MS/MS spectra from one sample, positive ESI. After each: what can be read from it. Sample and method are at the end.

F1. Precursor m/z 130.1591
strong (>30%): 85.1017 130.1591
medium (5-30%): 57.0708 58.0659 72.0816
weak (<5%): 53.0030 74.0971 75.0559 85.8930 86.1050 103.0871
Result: Composition C8H20N+; not identified further. Confidence 0.97. Elutes at 7.9 min.
Fragment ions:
- 130.1591: precursor
- 85.1017: C6H13+
- 74.0971: C4H12N+
- 72.0816: C4H10N+
- 58.0659: C3H8N+
- 57.0708: C4H9+

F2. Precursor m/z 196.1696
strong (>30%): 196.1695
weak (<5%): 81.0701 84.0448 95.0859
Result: Composition C12H22NO+; not identified further. Confidence 1.00. Elutes at 7.9 min.
Fragment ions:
- 196.1695: precursor
- 95.0859: C7H11+
- 84.0448: C4H6NO+
- 81.0701: C6H9+

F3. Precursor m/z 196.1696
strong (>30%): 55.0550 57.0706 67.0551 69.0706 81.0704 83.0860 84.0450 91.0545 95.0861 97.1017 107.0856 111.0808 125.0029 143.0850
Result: Composition C12H22NO+; not identified further. Confidence 0.97. Elutes at 7.9 min.
Fragment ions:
- 111.0808: C7H11O+
- 107.0856: C8H11+
- 97.1017: C7H13+
- 95.0861: C7H11+
- 91.0545: C7H7+
- 84.0450: C4H6NO+
- 83.0860: C6H11+
- 81.0704: C6H9+
- 69.0706: C5H9+
- 67.0551: C5H7+
- 57.0706: C4H9+
- 55.0550: C4H7+
Possible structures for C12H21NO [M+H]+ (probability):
- undecanoyl cyanide, CCCCCCCCCCC(=O)C#N (18%)
- CCCCCCCCC=CCN=C=O (in silico) (3%)
- not listed (79%)

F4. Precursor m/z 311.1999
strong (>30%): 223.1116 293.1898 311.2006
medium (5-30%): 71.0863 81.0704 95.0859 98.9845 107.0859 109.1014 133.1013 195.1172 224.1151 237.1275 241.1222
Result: Composition C21H27O2+; not identified further. Confidence 1.00. Elutes at 7.8 min.
Fragment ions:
- 311.2006: precursor
- 293.1898: C21H25O+
- 241.1222: C16H17O2+
- 237.1275: C17H17O+
- 223.1116: C16H15O+
- 195.1172: C15H15+
- 133.1013: C10H13+
- 109.1014: C8H13+
- 107.0859: C8H11+
- 95.0859: C7H11+
- 81.0704: C6H9+
- 71.0863: C5H11+

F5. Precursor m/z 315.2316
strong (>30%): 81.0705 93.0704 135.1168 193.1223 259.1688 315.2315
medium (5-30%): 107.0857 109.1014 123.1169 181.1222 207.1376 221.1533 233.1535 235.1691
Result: Likely formula C21H30O2 ([M+H]+, ion C21H31O2+). Confidence 0.95. Elutes at 7.9 min.
Fragment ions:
- 315.2315: precursor
- 259.1688: C17H23O2+
- 235.1691: C15H23O2+
- 233.1535: C15H21O2+
- 221.1533: C14H21O2+
- 207.1376: C13H19O2+
- 193.1223: C12H17O2+
- 181.1222: C11H17O2+
- 135.1168: C10H15+
- 123.1169: C9H15+
- 109.1014: C8H13+
- 107.0857: C8H11+
- 93.0704: C7H9+
- 81.0705: C6H9+
Possible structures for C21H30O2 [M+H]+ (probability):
- delta9-Tetrahydrocannabinol, CCCCCc1cc(O)c2c(c1)OC(C)(C)C1CCC(C)=CC21 (21%)
- Cannabidiol, C=C(C)C1CCC(C)=CC1c1c(O)cc(CCCCC)cc1O (19%)
- Isotetrahydrocannabinol, C=C(C)C1CCC2(C)CC1c1c(O)cc(CCCCC)cc1O2 (4%)
- C=C(C)C1CCC=C(C)C1c1c(O)cc(CCCCC)cc1O (4%)
- CC=CC1CCC(C)=CC1c1c(O)cc(CCCCC)cc1O (4%)
- not listed (48%)

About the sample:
Species named by the depositors: Water
Method: in-house method, reversed-phase LC-HRMS
Material: river water passive sampler extract
Repository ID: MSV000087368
